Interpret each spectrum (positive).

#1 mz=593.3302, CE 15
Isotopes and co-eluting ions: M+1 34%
124.076:37 166.087:78[C9H12NO2+] 178.085:40 180.102:68[C10H14NO2+] 271.144:32 272.151:20 285.159:100[C17H21N2O2+] 303.169:49[C17H23N2O3+] 343.163:153 344.171:329 345.180:999 346.179:61 346.185:134 469.254:22 470.262:979[C26H36N3O5+] 471.265:266 593.327:164[C33H45N4O6+ precursor]
Ion C33H45N4O6+, likely [M+H]+ of C33H44N4O6; structure open. Likely class: Tetrapyrroles and derivatives. Confidence 0.98. It comes off at 6.2 min.
Ranked candidates for C33H44N4O6 [M+H]+: Urobilinogen, CCC1=C(C)C(Cc2[nH]c(Cc3[nH]c(CC4NC(=O)C(C)=C4CC)c(C)c3CCC(=O)O)c(CCC(=O)O)c2C)NC1=O, p=49%; CCC1=C(C)C(Cc2[nH]c(Cc3[nH]c(CC4NC(=O)C(CC)=C4C)c(C)c3CCC(=O)O)c(CCC(=O)O)c2C)NC1=O, p=3%; CCC=C(C)C(Cc1[nH]c(C=C2N=C(CC3NC(=O)C(C)=C3CC)C(C)=C2CCC(=O)O)c(CCC(=O)O)c1C)NC=O, p=3%; not listed, p=45%

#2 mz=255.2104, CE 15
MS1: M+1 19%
105.070:484[C8H9+] 107.087:97[C8H11+] 115.055:282[C9H7+] 125.954:158 128.061:117 129.070:268[C10H9+] 131.086:116[C10H11+] 143.087:230[C11H11+] 144.089:122 145.102:515[C11H13+] 147.116:238[C11H15+] 158.109:118 159.117:137[C12H15+ (C7H12 lost)] 161.135:113 173.132:320[C13H17+ (C6H10 lost)] 185.132:192[C14H17+ (C5H10 lost)] 199.149:298[C15H19+ (C4H8 lost)] 255.210:999[C19H27+ precursor]
Ion formula C19H27+; adduct and structure open. Confidence 0.97. It comes off at 7.0 min.

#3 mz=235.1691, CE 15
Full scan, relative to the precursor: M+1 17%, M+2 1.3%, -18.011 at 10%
105.069:147[C8H9+] 107.050:345[C7H7O+] 107.086:130[C8H11+] 108.053:130 118.065:101 122.971:113 131.084:108 132.903:233 142.038:94 146.074:121 147.079:123[C10H11O+ (C5H12O lost)] 161.096:141[C11H13O+ (C4H10O lost)] 167.916:111 173.044:94 177.127:999[C12H17O+ (C3H6O lost)] 178.132:135 180.141:102 235.173:156
Ion formula C15H23O2+; adduct and structure open. Confidence 0.92. It comes off at 2.8 min.
Ranked candidates for C15H22O2 [M+H]+: Curcumenone, CC(=O)CCC1C2CC(=C(C)C)C(=O)CC12C, p=18%; not listed, p=82%

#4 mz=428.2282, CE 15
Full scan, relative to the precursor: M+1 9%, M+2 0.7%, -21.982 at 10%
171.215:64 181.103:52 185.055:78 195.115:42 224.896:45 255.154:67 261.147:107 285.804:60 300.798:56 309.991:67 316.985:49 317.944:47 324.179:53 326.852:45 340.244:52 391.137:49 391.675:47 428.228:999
Unassigned. It comes off at 5.1 min.

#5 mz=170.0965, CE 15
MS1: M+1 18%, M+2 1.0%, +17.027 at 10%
115.054:163[C9H7+ (C3H5N lost)] 116.049:511[C8H6N+ (C4H6 lost)] 127.054:337[C10H7+ (C2H5N lost)] 132.066:465 142.065:418[C10H8N+ (C2H4 lost)] 143.078:221 152.061:569 153.072:465 154.064:395[C11H8N+ (CH4 lost)] 170.096:999[C12H12N+ precursor]
Ion formula C12H12N+; adduct and structure open. Confidence 0.91. It comes off at 10.0 min.

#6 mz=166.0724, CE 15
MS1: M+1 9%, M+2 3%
107.025:60[C5H3N2O+ (CH5N3 lost)] 108.044:31 110.034:348[C4H4N3O+ (C2H4N2 lost)] 111.038:44 119.050:73 121.049:40 121.053:43 122.062:44 124.052:280[C5H6N3O+ (CH2N2 lost)] 125.054:35 135.030:196[C5H3N4O+ (CH5N lost)] 136.015:100 141.039:31 142.062:31 149.046:999[C6H5N4O+ (NH3 lost)] 150.050:31 152.011:144 166.072:619[C6H8N5O+ precursor]
Ion C6H8N5O+, likely [M+H]+ of C6H7N5O; structure open. Likely class: Imidazopyrimidines. Confidence 0.97. It comes off at 1.0 min.
Ranked candidates for C6H7N5O [M+H]+: 1-Methylguanine, Cn1c(N)nc2nc[nH]c2c1=O, p=28%; 7-MeG, Cn1cnc2nc(N)nc(O)c21, p=6%; 2-amino-9-methanidyl-1,9-dihydropurin-9-ium-6-one, [CH2-][NH+]1C=Nc2c1nc(N)[nH]c2=O, p=5%; not listed, p=61%

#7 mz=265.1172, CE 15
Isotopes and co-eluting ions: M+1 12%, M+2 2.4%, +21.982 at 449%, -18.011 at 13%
129.066:62[C5H9N2O2+] 130.050:999[C5H8NO3+ from *C(CCC(N)=O)C(=O)O] 131.053:55 136.076:113[C8H10NO+ from *NC(=O)Cc1ccccc1] 147.076:26
Phenylacetylglutamine, NC(=O)CCC(NC(=O)Cc1ccccc1)C(=O)O; C13H16N2O4, [M+H]+. No standard was run. Likely class: Carboxylic acids and derivatives. Confidence 0.94. It comes off at 2.3 min.
Ranked candidates for C13H16N2O4 [M+H]+: Phenylacetylglutamine, NC(=O)CCC(NC(=O)Cc1ccccc1)C(=O)O, p=94%; not listed, p=6%

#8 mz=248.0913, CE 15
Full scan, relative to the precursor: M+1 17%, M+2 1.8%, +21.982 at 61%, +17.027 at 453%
117.034:971[C8H5O+] 117.058:204 130.049:586[C5H8NO3+] 134.038:207 136.077:799[C8H10NO+] 137.079:187 145.027:999[C9H5O2+] 145.040:179 149.060:917[C9H9O2+ (C4H5NO2 lost)] 165.071:419 177.053:390[C10H9O3+ (C3H5NO lost)] 192.057:237 208.100:143 218.083:163[C12H12NO3+ (CH2O lost)] 219.089:303 221.079:168[C12H13O4+ (HCN lost)] 248.089:246[C13H14NO4+ precursor] 248.095:154[C13H14NO4+ precursor]
Tentative composition C13H14NO4+. Confidence 0.54. It comes off at 2.3 min.

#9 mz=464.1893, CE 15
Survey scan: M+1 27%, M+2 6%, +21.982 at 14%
115.055:67[C9H7+] 137.060:202[C8H9O2+] 143.049:101[C10H7O+] 160.052:93 161.059:49[C10H9O2+] 171.043:56[C11H7O2+] 175.077:65[C11H11O2+] 188.045:64 203.070:999[C12H11O3+] 204.071:90 288.159:614[C17H22NO3+] 289.165:162 290.171:53 290.176:34 291.177:49[C21H23O+] 324.726:62 353.246:39 464.188:45[C23H30NO9+ precursor]
Ion C23H30NO9+, likely [M+H]+ of C23H29NO9; structure open. Likely class: Organooxygen compounds. Confidence 0.93. It comes off at 6.2 min.
Ranked candidates for C23H29NO9 [M+H]+: COc1cc(C=CC=CC(=O)N2CCCCC2)ccc1OC1OC(C(=O)O)C(O)C(O)C1O (in silico), p=21%; COc1ccc(C=CC=CC(=O)N2CCCCC2)cc1OC1OC(C(=O)O)C(O)C(O)C1O (in silico), p=3%; not listed, p=76%

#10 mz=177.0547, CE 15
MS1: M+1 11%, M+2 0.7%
101.038:72[C8H5+ (C2H4O3 lost)] 105.033:117[C7H5O+ (C3H4O2 lost)] 106.042:242 117.034:339[C8H5O+ (C2H4O2 lost)] 121.066:89 122.040:78 126.046:86 133.080:113 134.036:999 134.059:91 134.083:75 136.054:166 137.058:262 137.062:385 145.030:176[C9H5O2+ (CH4O lost)] 148.076:151 149.060:553[C9H9O2+ (CO lost)] 162.031:200
Ion formula C10H9O3+; adduct and structure open. Confidence 0.99. It comes off at 2.2 min.
Ranked candidates for C10H8O3 [M+H]+: 5-methoxycyclohepta[c]furan-6-one, COc1cc2cocc2ccc1=O, p=7%; 7-methoxy-1-benzofuran-3-carbaldehyde, COc1cccc2c(C=O)coc12, p=5%; not listed, p=88%

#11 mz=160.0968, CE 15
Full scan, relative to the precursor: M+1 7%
100.074:16[C5H10NO+ (C2H4O2 lost)] 101.059:77[C5H9O2+ (C2H5NO lost)] 102.090:15 103.040:13[C4H7O3+ (C3H7N lost)] 103.089:11 131.058:24 142.088:14 160.097:999[C7H14NO3+ precursor]
Ion C7H14NO3+, likely [M+H]+ of C7H13NO3; structure open. Confidence 0.83. It comes off at 0.7 min.
Ranked candidates for C7H13NO3 [M+H]+: C2:0 N-Acyl 5-aminovaleric acid, CC(=O)NCCCCC(=O)O, p=11%; not listed, p=89%

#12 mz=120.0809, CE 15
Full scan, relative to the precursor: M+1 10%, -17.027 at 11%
102.942:89 103.054:999[C8H7+ (NH3 lost)] 104.058:135 104.062:105 118.066:63 120.080:45[C8H10N+ precursor]
Ion formula C8H10N+; adduct and structure open. Confidence 1.00. It comes off at 1.4 min.

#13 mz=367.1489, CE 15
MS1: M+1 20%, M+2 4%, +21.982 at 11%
129.071:331[C10H9+] 130.065:320[C9H8N+] 132.080:375[C9H10N+] 144.081:655[C10H10N+] 146.060:305[C9H8NO+] 154.065:382 156.081:999[C11H10N+] 158.097:347[C11H12N+] 160.076:281[C10H10NO+] 168.080:569[C12H10N+] 170.060:999[C11H8NO+] 182.059:414[C12H8NO+] 184.076:834[C12H10NO+] 188.071:361[C11H10NO2+] 202.086:483[C12H12NO2+] 229.098:295[C13H13N2O2+] 230.080:581[C13H12NO3+] 332.113:316[C17H18NO6+ (H2O + NH3 lost)]
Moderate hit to 1-beta-D-Glucopyranosyl-L-tryptophan, NC(Cc1cn(C2OC(CO)C(O)C(O)C2O)c2ccccc12)C(=O)O; C17H22N2O7 as [M+H]+. The formula is firmer than the structure. Class: Nucleoside and nucleotide analogues. It comes off at 1.8 min.

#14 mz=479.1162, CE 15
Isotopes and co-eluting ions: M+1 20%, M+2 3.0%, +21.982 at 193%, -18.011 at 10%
117.034:75[C8H5O+] 121.031:32 145.030:157[C9H5O2+] 149.062:106 153.019:666[C7H5O4+] 154.023:47 177.054:632[C10H9O3+] 179.033:125[C9H7O4+] 199.151:34 201.053:45[C12H9O3+] 277.131:32 285.071:34 303.086:999[C16H15O6+] 304.089:235 359.151:86 379.214:34 400.173:35 407.844:32
Level 3: related to the [M+H]+ ion of eriodictoyl-7-O-beta-D-glucopyranosiduronic acid, O=C1CC(c2ccc(O)c(O)c2)Oc2cc(OC3OC(C(=O)O)C(O)C(O)C3O)cc(O)c21, with +CH2 (+14.0157 Da). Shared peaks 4, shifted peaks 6. So [M+H]+ of C22H22O12. The formula is firmer than the structure. It comes off at 4.7 min.

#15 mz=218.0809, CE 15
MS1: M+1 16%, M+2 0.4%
103.055:57[C8H7+] 107.074:98 118.922:79 130.067:156 131.052:35 132.046:52[C8H6NO+ (C4H6O2 lost)] 136.929:154 144.081:166[C10H10N+ (C2H2O3 lost)] 145.085:124 146.095:42[C10H12N+ (C2O3 lost)] 148.061:46 158.094:63 165.048:36 173.082:56 174.092:405[C11H12NO+ (CO2 lost)] 190.088:62[C11H12NO2+ (CO lost)] 203.025:39 218.081:999[C12H12NO3+ precursor]
Ion formula C12H12NO3+; adduct and structure open. Confidence 0.92. It comes off at 1.3 min.

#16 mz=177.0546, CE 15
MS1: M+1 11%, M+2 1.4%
105.033:239[C7H5O+ (C3H4O2 lost)] 106.042:142 110.060:82 117.031:186 117.035:315 118.036:55 121.065:88[C8H9O+ (C2O2 lost)] 121.076:117 133.032:98 134.037:999 134.083:72 135.042:68 137.064:69 145.020:56 145.025:97 149.061:517[C9H9O2+ (CO lost)] 159.117:78 177.052:148
Ion formula C10H9O3+; adduct and structure open. Confidence 0.92. It comes off at 2.4 min.

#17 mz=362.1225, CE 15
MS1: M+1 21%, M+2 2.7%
108.044:27 109.052:108 186.091:999[C12H12NO+] 187.095:145 188.100:20 362.123:23[C18H20NO7+ precursor]
Ion C18H20NO7+, likely [M+H]+ of C18H19NO7; structure open. Likely class: Organooxygen compounds. Confidence 0.98. It comes off at 5.8 min.
Ranked candidates for C18H19NO7 [M+H]+: O=C(O)C1OC(Oc2ccc(Nc3ccccc3)cc2)C(O)C(O)C1O (in silico), p=19%; not listed, p=81%

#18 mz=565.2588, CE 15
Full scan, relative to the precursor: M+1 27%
186.092:16 322.216:18 326.338:19 360.080:16 371.216:19 389.170:17 389.229:732[C21H34NaO5+] 390.231:189 391.205:17 474.927:18 565.260:999[C27H42NaO11+ precursor]
Ion C27H42NaO11+, likely [M+Na]+ of C27H42O11; structure open. Likely class: Steroids and steroid derivatives. Confidence 0.95. It comes off at 6.3 min.
Ranked candidates for C27H42O11 [M+Na]+: Cortolone-3-glucuronide, CC12CC(OC3OC(C(=O)O)C(O)C(O)C3O)CCC1CCC1C2C(=O)CC2(C)C1CCC2(O)C(O)CO, p=21%; CC12CCC(O)CC1CCC1C2C(O)CC2(C)C1CCC2(O)C(=O)COC1OC(C(=O)O)C(O)C(O)C1O, p=11%; CC12CCC(OC3OC(C(=O)O)C(O)C(O)C3O)CC1CCC1C2C(O)CC2(C)C1CCC2(O)C(=O)CO, p=8%; CC12CC(=O)C(OC3OC(C(=O)O)C(O)C(O)C3O)CC1CCC1C2C(O)CC2(C)C1CCC2(O)CCO, p=5%; not listed, p=55%

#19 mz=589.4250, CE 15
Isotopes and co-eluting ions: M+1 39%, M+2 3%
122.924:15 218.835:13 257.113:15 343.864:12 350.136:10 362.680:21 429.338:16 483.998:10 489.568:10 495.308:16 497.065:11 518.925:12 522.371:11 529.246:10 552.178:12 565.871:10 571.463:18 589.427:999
Not annotated. It comes off at 9.9 min.

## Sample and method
Acquired on: Waters SYNAPT G2-S
